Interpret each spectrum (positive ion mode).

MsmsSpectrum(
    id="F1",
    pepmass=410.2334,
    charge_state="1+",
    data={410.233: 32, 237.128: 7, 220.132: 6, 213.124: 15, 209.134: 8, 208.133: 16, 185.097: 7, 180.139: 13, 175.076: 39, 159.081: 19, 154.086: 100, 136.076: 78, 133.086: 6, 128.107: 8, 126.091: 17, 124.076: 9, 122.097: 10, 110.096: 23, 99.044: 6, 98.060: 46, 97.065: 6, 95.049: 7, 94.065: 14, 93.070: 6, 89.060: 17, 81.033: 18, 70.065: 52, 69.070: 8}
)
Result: Ion formula probably C25H32NO4+. This ion alone may not settle the call. Retention time: 6.2 min.

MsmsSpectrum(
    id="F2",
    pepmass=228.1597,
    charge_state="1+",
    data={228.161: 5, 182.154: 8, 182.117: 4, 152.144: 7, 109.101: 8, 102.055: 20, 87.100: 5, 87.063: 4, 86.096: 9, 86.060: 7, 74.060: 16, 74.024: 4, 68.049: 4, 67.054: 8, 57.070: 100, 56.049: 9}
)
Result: Composition C12H22NO3+; not identified further. Class: Carboxylic acids and derivatives. Retention time: 6.3 min.

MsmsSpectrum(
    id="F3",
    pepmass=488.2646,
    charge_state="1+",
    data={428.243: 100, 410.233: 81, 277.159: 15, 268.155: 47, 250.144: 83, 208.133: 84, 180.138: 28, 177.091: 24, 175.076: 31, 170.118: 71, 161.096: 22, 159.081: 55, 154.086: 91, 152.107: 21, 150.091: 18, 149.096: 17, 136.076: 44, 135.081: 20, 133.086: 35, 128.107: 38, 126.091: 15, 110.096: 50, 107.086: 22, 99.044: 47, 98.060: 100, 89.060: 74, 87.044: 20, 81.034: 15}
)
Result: Assigned ions: 428.243 C25H34NO5+, 154.086 C8H12NO2+, 98.060 C5H8NO+. Composition C27H38NO7+; not identified further. Retention time: 6.2 min.

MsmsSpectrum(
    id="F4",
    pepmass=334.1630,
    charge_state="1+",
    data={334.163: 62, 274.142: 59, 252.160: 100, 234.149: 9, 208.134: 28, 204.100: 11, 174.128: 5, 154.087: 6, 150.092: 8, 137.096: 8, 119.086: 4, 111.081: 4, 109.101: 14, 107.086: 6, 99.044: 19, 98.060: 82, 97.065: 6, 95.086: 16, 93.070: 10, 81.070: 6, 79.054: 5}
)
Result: Likely formula C16H25NO5 ([M+Na]+, ion C16H25NNaO5+). Retention time: 5.9 min.

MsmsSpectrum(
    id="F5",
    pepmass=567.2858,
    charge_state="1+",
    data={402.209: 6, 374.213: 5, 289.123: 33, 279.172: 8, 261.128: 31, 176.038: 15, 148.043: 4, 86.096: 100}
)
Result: No confident match or formula. Retention time: 5.9 min.

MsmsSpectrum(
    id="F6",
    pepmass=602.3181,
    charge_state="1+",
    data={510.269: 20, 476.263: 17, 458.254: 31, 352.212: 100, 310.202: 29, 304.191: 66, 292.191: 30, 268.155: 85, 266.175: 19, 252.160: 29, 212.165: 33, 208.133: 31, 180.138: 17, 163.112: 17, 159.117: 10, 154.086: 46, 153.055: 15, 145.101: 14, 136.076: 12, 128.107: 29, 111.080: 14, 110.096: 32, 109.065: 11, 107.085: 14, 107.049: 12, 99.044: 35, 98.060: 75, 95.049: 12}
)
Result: Composition C29H48NO12+; not identified further. Retention time: 6.0 min.

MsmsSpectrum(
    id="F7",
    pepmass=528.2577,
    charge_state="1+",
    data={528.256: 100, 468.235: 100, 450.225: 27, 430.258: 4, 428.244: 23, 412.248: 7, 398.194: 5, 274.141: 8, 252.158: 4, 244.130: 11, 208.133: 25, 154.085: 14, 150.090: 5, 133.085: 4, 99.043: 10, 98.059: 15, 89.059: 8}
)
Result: Likely formula C27H39NO8 ([M+Na]+, ion C27H39NNaO8+). Class: Fatty Acyls. Retention time: 5.9 min.
Possible structures for C27H39NO8 [M+Na]+ (probability): CC(=O)OC(C)C=CC(=O)NC1CC(C)C(CC=C(C)C=CC2OC(C)(O)CC3(CO3)C2=O)OC1C (in silico) (14%) | CC(=O)OC(C)C=CC(=O)NC1CC(C)C(CC=C(C)C=CC2OC(CC=O)CC3(CO3)O2)OC1C (5%) | CC(=O)OC(C)C=CC(=O)NC1CC(C)C(CC=C(C)C=CC2OC(C)=C(O)C3(CO3)C2O)OC1C (in silico) (3%) | none of these (78%)

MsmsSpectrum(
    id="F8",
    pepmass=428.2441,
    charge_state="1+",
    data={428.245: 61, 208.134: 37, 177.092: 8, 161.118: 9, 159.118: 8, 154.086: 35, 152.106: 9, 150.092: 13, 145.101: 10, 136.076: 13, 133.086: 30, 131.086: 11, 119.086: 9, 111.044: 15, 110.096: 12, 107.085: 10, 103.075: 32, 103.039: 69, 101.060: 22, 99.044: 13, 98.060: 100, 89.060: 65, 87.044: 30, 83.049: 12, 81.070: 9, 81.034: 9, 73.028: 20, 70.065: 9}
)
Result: Peaks explained: 208.134 C12H18NO2+, 103.039 C4H7O3+, 98.060 C5H8NO+. Ion formula probably C25H34NO5+. Retention time: 6.3 min.

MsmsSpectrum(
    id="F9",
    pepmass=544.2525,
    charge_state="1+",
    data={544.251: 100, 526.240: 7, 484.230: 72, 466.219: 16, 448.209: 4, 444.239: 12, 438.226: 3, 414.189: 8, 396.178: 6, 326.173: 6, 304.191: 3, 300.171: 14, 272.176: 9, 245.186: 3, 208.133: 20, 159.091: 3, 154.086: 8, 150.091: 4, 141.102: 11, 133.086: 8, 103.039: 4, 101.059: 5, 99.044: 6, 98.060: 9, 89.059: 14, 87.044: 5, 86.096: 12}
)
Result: Likely formula C27H39NO9 ([M+Na]+, ion C27H39NNaO9+). Retention time: 6.2 min.

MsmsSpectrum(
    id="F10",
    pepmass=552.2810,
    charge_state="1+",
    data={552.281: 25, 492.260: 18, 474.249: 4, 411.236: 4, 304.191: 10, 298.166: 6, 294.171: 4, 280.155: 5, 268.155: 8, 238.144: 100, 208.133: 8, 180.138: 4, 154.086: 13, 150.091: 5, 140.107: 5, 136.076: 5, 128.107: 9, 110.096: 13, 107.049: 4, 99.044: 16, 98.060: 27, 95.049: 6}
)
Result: Peaks explained: 238.144 C13H20NO3+, 98.060 C5H8NO+. Composition C28H42NO10+; not identified further. Retention time: 6.2 min.

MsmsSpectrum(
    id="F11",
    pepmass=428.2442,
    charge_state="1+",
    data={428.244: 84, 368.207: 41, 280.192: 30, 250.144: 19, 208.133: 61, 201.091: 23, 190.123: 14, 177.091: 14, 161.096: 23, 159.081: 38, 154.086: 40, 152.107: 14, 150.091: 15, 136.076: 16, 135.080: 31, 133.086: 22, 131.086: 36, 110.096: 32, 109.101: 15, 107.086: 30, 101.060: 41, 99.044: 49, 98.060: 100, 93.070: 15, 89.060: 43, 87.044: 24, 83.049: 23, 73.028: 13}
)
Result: Fragment formulas: 208.133 C12H18NO2+, 98.060 C5H8NO+. Composition C25H34NO5+; not identified further. Co-elutes with F7, which gives this ion as a fragment: possibly formed in the source. Retention time: 5.9 min.

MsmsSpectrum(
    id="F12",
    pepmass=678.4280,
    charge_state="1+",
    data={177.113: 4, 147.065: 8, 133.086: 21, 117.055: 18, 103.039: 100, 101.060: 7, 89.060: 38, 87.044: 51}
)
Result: Assigned ions: 103.039 C4H7O3+, 87.044 C4H7O2+. Likely formula C30H60O15 ([M+NH4]+, ion C30H64NO15+). Class: Carboxylic acids and derivatives. Retention time: 5.9 min.
Possible structures for C30H60O15 [M+NH4]+ (probability): CC(C)(C)OC(=O)COCCOCCOCCOCCOCCOCCOCCOCCOCCOCCOCCOCCO (16%) | COC(=O)COCCOCCOCCOCCOCCOCCOCCOCCOCCOCCOCCOCCOC(C)C (8%) | none of these (76%)

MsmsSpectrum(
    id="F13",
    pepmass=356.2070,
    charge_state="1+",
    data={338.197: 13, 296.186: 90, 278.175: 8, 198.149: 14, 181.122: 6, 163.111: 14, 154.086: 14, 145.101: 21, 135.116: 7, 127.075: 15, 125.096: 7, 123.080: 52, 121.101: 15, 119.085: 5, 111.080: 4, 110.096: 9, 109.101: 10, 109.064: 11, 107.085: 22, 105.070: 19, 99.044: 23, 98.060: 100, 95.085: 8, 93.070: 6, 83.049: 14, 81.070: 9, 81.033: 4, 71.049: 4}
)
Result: Main product ions: 296.186 C16H26NO4+, 123.080 C8H11O+, 99.044 C5H7O2+, 98.060 C5H8NO+. Composition C18H30NO6+; not identified further. Retention time: 6.1 min.

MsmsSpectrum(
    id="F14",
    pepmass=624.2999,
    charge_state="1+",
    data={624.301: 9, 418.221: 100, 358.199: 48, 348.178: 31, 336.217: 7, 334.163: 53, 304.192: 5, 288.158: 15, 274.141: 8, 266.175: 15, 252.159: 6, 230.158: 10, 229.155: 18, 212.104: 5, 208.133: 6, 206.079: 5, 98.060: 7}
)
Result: Composition C29H47NNaO12+; not identified further. This ion alone may not settle the call. Retention time: 6.0 min.

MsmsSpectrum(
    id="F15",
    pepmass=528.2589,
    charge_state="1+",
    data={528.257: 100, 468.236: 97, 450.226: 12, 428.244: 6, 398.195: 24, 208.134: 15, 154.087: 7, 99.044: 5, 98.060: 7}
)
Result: Likely formula C27H39NO8 ([M+Na]+, ion C27H39NNaO8+). Class: Fatty Acyls. Retention time: 6.3 min.
Possible structures for C27H39NO8 [M+Na]+ (probability): CC(=O)OC(C)C=CC(=O)NC1CC(C)C(CC=C(C)C=CC2OC(C)(O)CC3(CO3)C2=O)OC1C (in silico) (14%) | CC(=O)OC(C)C=CC(=O)NC1CC(C)C(CC=C(C)C=CC2OC(CC=O)CC3(CO3)O2)OC1C (5%) | CC(=O)OC(C)C=CC(=O)NC1CC(C)C(CC=C(C)C=CC2OC(C)=C(O)C3(CO3)C2O)OC1C (in silico) (3%) | none of these (78%)

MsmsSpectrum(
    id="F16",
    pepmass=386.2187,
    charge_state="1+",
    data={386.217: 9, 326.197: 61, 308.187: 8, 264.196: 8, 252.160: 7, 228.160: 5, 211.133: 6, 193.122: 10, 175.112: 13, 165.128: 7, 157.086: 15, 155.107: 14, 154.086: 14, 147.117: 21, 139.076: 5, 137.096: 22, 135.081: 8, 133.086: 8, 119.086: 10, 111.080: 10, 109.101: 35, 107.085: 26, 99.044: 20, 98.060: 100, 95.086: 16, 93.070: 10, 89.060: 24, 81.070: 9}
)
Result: The ion is best explained as C19H32NO7+. Retention time: 6.0 min.

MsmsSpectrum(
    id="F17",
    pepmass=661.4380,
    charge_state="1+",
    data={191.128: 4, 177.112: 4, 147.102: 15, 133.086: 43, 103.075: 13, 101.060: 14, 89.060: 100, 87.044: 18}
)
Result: Composition C31H65O14+; not identified further. This ion alone may not settle the call. Retention time: 6.2 min.

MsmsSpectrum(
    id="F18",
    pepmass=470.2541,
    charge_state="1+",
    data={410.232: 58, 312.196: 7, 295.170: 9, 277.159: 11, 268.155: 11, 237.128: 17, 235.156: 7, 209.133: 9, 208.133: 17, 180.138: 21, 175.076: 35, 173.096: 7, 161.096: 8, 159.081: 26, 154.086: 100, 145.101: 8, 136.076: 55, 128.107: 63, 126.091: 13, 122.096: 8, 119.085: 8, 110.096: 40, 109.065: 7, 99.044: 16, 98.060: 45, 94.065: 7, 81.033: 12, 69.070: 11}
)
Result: Composition C27H36NO6+; not identified further. Retention time: 6.2 min.

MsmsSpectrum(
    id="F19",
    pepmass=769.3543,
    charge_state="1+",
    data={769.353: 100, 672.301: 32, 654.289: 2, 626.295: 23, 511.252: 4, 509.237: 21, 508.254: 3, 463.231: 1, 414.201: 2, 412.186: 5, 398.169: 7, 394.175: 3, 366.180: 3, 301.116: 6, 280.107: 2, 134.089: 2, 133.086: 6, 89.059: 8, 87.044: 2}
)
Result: Likely formula C39H50N6O9 ([M+Na]+, ion C39H50N6NaO9+). Class: Polypeptides. Retention time: 6.1 min.

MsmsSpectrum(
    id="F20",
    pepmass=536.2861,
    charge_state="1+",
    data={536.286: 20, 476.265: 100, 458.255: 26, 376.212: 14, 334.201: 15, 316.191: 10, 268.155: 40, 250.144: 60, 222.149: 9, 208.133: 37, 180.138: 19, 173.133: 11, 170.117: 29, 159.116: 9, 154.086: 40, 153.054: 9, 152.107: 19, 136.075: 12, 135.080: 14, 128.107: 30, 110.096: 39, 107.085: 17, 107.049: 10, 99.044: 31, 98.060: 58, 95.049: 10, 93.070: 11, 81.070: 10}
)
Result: Composition C28H42NO9+; not identified further. Retention time: 6.0 min.

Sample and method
Sample origin: Burkholderia
Instrument: Orbitrap ID-X
Extract: XAD resin
Method: Orbitrap ID-X LC-MS/MS
Study: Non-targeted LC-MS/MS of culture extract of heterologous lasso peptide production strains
